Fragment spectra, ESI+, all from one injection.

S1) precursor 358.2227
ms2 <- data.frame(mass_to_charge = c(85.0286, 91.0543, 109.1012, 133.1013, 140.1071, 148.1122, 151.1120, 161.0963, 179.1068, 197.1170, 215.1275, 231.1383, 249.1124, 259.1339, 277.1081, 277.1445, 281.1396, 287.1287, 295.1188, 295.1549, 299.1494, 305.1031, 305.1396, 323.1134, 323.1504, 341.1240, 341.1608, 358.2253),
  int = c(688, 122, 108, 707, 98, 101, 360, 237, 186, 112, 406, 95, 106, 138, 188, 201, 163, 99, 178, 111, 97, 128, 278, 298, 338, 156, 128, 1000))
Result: Lipid: CAR 11:2;O2 (C18H31NO6, [M+H]+). Only the carbons, unsaturation and extra oxygens of the chain are known. tR 5.1 min.
Peak formulas, by exact mass: 358.2253 = C18H32NO6+ precursor; 299.1494 = C15H23O6+ (loss of C3H9N); 295.1549 = C16H23O5+ (loss of C2H9NO); 277.1445 = C16H21O4+ (loss of C2H11NO2); 259.1339 = C16H19O3+ (loss of C2H13NO3); 231.1383 = C15H19O2+ (loss of C3H13NO4); 215.1275 = C11H19O4+ (loss of C7H13NO2); 197.1170 = C11H17O3+ (loss of C7H15NO3); 179.1068 = C11H15O2+ (loss of C7H17NO4); 161.0963 = C11H13O+ (loss of C7H19NO5); 151.1120 = C10H15O+; 148.1122 = C10H14N+; 140.1071 = C8H14NO+; 133.1013 = C10H13+; 109.1012 = C8H13+; 91.0543 = C7H7+; 85.0286 = C4H5O2+

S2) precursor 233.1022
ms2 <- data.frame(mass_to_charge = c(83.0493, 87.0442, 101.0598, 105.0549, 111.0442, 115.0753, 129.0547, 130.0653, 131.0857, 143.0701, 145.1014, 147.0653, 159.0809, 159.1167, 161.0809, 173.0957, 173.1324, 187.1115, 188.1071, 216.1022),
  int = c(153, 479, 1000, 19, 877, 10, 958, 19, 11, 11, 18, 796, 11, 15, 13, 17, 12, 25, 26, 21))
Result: Ion C10H17O6+, likely [M+H]+ of C10H16O6; structure open. tR 4.4 min.
Possible structures for C10H16O6 [M+H]+ (probability): 6-(3-carboxypropoxy)-6-oxohexanoic acid, O=C(O)CCCCC(=O)OCCCC(=O)O (21%); 3-ethyl-2,2-dihydroxy-1,4-dioxecane-5,10-dione, CCC1OC(=O)CCCCC(=O)OC1(O)O (4%); 2,2-dihydroxy-1,6-dioxacyclododecane-7,12-dione, O=C1CCCCC(=O)OC(O)(O)CCCO1 (3%); other (72%)
Peak formulas, by exact mass: 147.0653 = C6H11O4+ (loss of C4H6O2); 111.0442 = C6H7O2+ (loss of C4H10O4); 101.0598 = C5H9O2+ (loss of C5H8O4); 87.0442 = C4H7O2+ (loss of C6H10O4); 83.0493 = C5H7O+ (loss of C5H10O5)

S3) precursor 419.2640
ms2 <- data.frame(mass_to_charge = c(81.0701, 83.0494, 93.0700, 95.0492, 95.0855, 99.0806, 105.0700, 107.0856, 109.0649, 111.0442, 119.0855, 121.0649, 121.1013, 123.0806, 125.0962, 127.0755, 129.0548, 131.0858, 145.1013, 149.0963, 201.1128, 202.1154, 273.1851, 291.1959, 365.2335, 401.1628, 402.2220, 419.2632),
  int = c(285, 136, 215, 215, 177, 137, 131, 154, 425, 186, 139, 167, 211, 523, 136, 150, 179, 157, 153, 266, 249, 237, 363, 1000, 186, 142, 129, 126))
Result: Ion C21H39O8+, likely [M+H]+ of C21H38O8; structure open. tR 4.9 min.
Peak formulas, by exact mass: 419.2632 = C21H39O8+ precursor; 365.2335 = C21H33O5+ (loss of 3 H2O); 291.1959 = C18H27O3+ (loss of C3H12O5); 273.1851 = C18H25O2+ (loss of C3H14O6); 201.1128 = C10H17O4+; 149.0963 = C10H13O+; 145.1013 = C11H13+; 131.0858 = C10H11+; 127.0755 = C7H11O2+; 125.0962 = C8H13O+; 123.0806 = C8H11O+; 121.1013 = C9H13+; 121.0649 = C8H9O+; 119.0855 = C9H11+; 111.0442 = C6H7O2+; 109.0649 = C7H9O+; 107.0856 = C8H11+; 105.0700 = C8H9+; 99.0806 = C6H11O+; 95.0855 = C7H11+; 95.0492 = C6H7O+; 93.0700 = C7H9+; 83.0494 = C5H7O+; 81.0701 = C6H9+

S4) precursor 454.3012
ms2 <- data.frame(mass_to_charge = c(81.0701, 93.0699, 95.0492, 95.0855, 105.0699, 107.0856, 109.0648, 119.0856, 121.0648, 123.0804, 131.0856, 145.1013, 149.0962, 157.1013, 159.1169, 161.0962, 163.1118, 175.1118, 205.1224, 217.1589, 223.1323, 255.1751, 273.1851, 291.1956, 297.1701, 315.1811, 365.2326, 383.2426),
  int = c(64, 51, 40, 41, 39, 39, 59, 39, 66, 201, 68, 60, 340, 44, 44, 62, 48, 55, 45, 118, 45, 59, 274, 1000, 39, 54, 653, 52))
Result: The ion is C21H44NO9+. Another ion of the same compound would help confirm this. tR 5.3 min.
Peak formulas, by exact mass: 383.2426 = C21H35O6+ (loss of H9NO3); 365.2326 = C21H33O5+ (loss of H11NO4); 291.1956 = C18H27O3+ (loss of C3H17NO6); 223.1323 = C13H19O3+; 217.1589 = C15H21O+; 205.1224 = C13H17O2+; 175.1118 = C12H15O+; 163.1118 = C11H15O+; 161.0962 = C11H13O+; 159.1169 = C12H15+; 157.1013 = C12H13+; 149.0962 = C10H13O+; 145.1013 = C11H13+; 131.0856 = C10H11+; 123.0804 = C8H11O+; 121.0648 = C8H9O+; 109.0648 = C7H9O+; 95.0855 = C7H11+; 93.0699 = C7H9+; 81.0701 = C6H9+

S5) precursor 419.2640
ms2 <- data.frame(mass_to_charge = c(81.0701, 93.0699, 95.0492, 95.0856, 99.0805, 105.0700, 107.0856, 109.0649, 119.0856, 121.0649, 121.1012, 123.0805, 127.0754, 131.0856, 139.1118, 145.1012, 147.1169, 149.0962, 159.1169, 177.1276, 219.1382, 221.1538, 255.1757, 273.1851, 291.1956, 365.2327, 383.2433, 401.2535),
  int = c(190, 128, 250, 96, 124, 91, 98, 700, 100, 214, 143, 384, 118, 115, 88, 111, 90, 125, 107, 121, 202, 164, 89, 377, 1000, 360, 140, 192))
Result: Ion C21H39O8+, likely [M+H]+ of C21H38O8; structure open. tR 5.7 min.
Peak formulas, by exact mass: 401.2535 = C21H37O7+ (loss of H2O); 383.2433 = C21H35O6+ (loss of 2 H2O); 365.2327 = C21H33O5+ (loss of 3 H2O); 291.1956 = C18H27O3+ (loss of C3H12O5); 273.1851 = C18H25O2+ (loss of C3H14O6); 221.1538 = C14H21O2+ (loss of C7H18O6); 219.1382 = C14H19O2+; 177.1276 = C12H17O+; 159.1169 = C12H15+; 149.0962 = C10H13O+; 147.1169 = C11H15+; 145.1012 = C11H13+; 139.1118 = C9H15O+; 131.0856 = C10H11+; 127.0754 = C7H11O2+; 123.0805 = C8H11O+; 121.1012 = C9H13+; 121.0649 = C8H9O+; 119.0856 = C9H11+; 109.0649 = C7H9O+; 107.0856 = C8H11+; 105.0700 = C8H9+; 99.0805 = C6H11O+; 95.0856 = C7H11+; 95.0492 = C6H7O+; 93.0699 = C7H9+; 81.0701 = C6H9+

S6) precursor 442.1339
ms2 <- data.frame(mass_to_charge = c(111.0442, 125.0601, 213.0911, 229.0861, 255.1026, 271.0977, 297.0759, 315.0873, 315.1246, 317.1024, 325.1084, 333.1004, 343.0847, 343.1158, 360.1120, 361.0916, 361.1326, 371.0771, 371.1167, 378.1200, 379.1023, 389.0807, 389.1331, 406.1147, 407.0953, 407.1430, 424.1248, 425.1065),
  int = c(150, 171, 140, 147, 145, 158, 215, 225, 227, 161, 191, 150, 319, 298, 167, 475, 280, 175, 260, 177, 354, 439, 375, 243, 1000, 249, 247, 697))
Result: C18H29NNaO6S2+ fits the precursor and fragments; [M+Na]+ of C18H29NO6S2. Structure not assigned. tR 1.2 min.
Peak formulas, by exact mass: 425.1065 = C18H26NaO6S2+ (loss of NH3); 389.1331 = C17H27NO5S2+•; 379.1023 = C17H24NaO4S2+ (loss of CH5NO2); 325.1084 = C14H22NaO5S+ (loss of C4H7NOS); 317.1024 = C12H22NaO6S+ (loss of C6H7NS); 315.1246 = C13H24NaO5S+ (loss of C5H5NOS); 315.0873 = C12H20NaO6S+ (loss of C6H9NS); 271.0977 = C11H20NaO4S+ (loss of C7H9NO2S); 213.0911 = C14H13O2+; 125.0601 = C7H9O2+; 111.0442 = C6H7O2+

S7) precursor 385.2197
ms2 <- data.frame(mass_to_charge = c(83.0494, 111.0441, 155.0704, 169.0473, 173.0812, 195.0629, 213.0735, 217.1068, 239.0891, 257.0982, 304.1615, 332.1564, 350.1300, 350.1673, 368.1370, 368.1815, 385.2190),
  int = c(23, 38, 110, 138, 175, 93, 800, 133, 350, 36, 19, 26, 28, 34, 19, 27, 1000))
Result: Ion C18H34NaO7+, likely [M+Na]+ of C18H34O7; structure open. Another ion of the same compound would help confirm this. tR 5.6 min.
Peak formulas, by exact mass: 385.2190 = C18H34NaO7+ precursor; 239.0891 = C10H16NaO5+ (loss of C8H18O2); 217.1068 = C10H17O5+ (loss of C8H17NaO2); 213.0735 = C8H14NaO5+ (loss of C10H20O2); 195.0629 = C8H12NaO4+ (loss of C10H22O3); 173.0812 = C8H13O4+; 169.0473 = C6H10NaO4+; 155.0704 = C8H11O3+; 111.0441 = C6H7O2+

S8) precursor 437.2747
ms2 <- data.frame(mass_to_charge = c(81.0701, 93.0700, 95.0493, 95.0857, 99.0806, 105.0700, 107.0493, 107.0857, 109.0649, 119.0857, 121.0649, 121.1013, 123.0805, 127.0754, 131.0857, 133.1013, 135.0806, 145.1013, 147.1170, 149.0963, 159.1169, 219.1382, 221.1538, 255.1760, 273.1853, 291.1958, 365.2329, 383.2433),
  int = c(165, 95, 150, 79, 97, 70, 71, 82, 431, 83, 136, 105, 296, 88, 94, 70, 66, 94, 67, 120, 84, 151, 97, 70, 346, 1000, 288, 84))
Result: Ion C21H41O9+, likely [M+H]+ of C21H40O9; structure open. tR 4.7 min.
Peak formulas, by exact mass: 383.2433 = C21H35O6+ (loss of 3 H2O); 365.2329 = C21H33O5+ (loss of H8O4); 291.1958 = C18H27O3+ (loss of C3H14O6); 273.1853 = C18H25O2+ (loss of C3H16O7); 221.1538 = C14H21O2+; 219.1382 = C14H19O2+; 159.1169 = C12H15+; 149.0963 = C10H13O+; 147.1170 = C11H15+; 145.1013 = C11H13+; 135.0806 = C9H11O+; 133.1013 = C10H13+; 131.0857 = C10H11+; 127.0754 = C7H11O2+; 123.0805 = C8H11O+; 121.1013 = C9H13+; 121.0649 = C8H9O+; 119.0857 = C9H11+; 109.0649 = C7H9O+; 107.0857 = C8H11+; 107.0493 = C7H7O+; 105.0700 = C8H9+; 99.0806 = C6H11O+; 95.0857 = C7H11+; 95.0493 = C6H7O+; 93.0700 = C7H9+; 81.0701 = C6H9+

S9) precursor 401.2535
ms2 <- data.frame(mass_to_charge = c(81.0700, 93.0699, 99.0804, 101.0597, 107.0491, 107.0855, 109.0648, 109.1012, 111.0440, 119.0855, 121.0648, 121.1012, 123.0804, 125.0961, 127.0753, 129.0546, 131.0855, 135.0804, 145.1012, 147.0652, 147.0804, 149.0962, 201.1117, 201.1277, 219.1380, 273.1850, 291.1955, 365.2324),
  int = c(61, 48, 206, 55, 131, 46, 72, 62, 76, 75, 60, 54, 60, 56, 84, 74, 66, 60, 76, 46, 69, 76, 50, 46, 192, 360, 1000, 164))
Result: Ion C21H37O7+, likely [M+H]+ of C21H36O7; structure open. tR 6.3 min.
Peak formulas, by exact mass: 365.2324 = C21H33O5+ (loss of 2 H2O); 291.1955 = C18H27O3+ (loss of C3H10O4); 273.1850 = C18H25O2+ (loss of C3H12O5); 219.1380 = C14H19O2+ (loss of C7H18O5); 201.1277 = C14H17O+; 201.1117 = C10H17O4+; 149.0962 = C10H13O+; 147.0804 = C10H11O+; 147.0652 = C6H11O4+; 145.1012 = C11H13+; 135.0804 = C9H11O+; 131.0855 = C10H11+; 127.0753 = C7H11O2+; 125.0961 = C8H13O+; 123.0804 = C8H11O+; 121.1012 = C9H13+; 121.0648 = C8H9O+; 119.0855 = C9H11+; 111.0440 = C6H7O2+; 109.1012 = C8H13+; 109.0648 = C7H9O+; 107.0855 = C8H11+; 107.0491 = C7H7O+; 101.0597 = C5H9O2+; 99.0804 = C6H11O+; 93.0699 = C7H9+; 81.0700 = C6H9+

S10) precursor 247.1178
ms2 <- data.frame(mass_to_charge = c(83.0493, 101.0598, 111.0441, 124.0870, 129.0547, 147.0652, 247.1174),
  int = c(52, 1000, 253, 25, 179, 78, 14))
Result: Best ion formula, uncertain: C11H19O6+. tR 5.9 min.
Peak formulas, by exact mass: 247.1174 = C11H19O6+ precursor; 147.0652 = C6H11O4+ (loss of C5H8O2); 111.0441 = C6H7O2+ (loss of C5H12O4); 101.0598 = C5H9O2+ (loss of C6H10O4); 83.0493 = C5H7O+ (loss of C6H12O5)

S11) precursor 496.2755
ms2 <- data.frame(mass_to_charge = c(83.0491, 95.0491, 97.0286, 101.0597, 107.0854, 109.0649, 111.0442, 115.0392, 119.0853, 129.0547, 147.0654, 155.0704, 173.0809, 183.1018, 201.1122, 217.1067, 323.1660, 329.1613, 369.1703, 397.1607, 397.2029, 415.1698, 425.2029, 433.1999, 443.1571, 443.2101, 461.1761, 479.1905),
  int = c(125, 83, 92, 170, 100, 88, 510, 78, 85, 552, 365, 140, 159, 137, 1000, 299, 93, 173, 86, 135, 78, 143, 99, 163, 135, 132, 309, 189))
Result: Ion C22H42NO11+, likely [M+NH4]+ of C22H38O11; structure open. Class: Carboxylic acids and derivatives. tR 6.1 min.
Peak formulas, by exact mass: 425.2029 = C18H33O11+ (loss of C4H9N); 217.1067 = C10H17O5+; 201.1122 = C10H17O4+; 183.1018 = C10H15O3+; 173.0809 = C8H13O4+; 155.0704 = C8H11O3+; 147.0654 = C6H11O4+; 119.0853 = C9H11+; 115.0392 = C5H7O3+; 111.0442 = C6H7O2+; 109.0649 = C7H9O+; 107.0854 = C8H11+; 101.0597 = C5H9O2+; 97.0286 = C5H5O2+; 95.0491 = C6H7O+; 83.0491 = C5H7O+

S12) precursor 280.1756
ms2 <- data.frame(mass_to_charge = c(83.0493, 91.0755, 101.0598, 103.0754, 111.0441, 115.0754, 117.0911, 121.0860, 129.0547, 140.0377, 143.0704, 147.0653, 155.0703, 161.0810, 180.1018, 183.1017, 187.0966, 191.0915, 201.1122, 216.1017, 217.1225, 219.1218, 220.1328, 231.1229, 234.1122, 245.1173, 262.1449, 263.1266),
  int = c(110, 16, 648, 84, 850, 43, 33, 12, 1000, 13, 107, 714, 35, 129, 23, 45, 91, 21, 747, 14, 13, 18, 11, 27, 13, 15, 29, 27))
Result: Ion C12H26NO6+, likely [M+NH4]+ of C12H22O6; structure open. tR 6.3 min.
Peak formulas, by exact mass: 201.1122 = C10H17O4+ (loss of C2H9NO2); 187.0966 = C9H15O4+ (loss of C3H11NO2); 183.1017 = C10H15O3+ (loss of C2H11NO3); 161.0810 = C7H13O4+ (loss of C5H13NO2); 147.0653 = C6H11O4+ (loss of C6H15NO2); 143.0704 = C7H11O3+ (loss of C5H15NO3); 115.0754 = C6H11O2+ (loss of C6H15NO4); 111.0441 = C6H7O2+ (loss of C6H19NO4); 103.0754 = C5H11O2+ (loss of C7H15NO4); 101.0598 = C5H9O2+ (loss of C7H17NO4); 83.0493 = C5H7O+ (loss of C7H19NO5)

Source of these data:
Source given for the study: environmental samples
Acquired on: Q Exactive
Study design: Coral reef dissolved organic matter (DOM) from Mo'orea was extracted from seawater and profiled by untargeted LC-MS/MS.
Material: seawater DOM (PPL extract)
Setting: coral reef, Mo'orea
Method: Q Exactive LC-MS/MS, PPL extract
Project: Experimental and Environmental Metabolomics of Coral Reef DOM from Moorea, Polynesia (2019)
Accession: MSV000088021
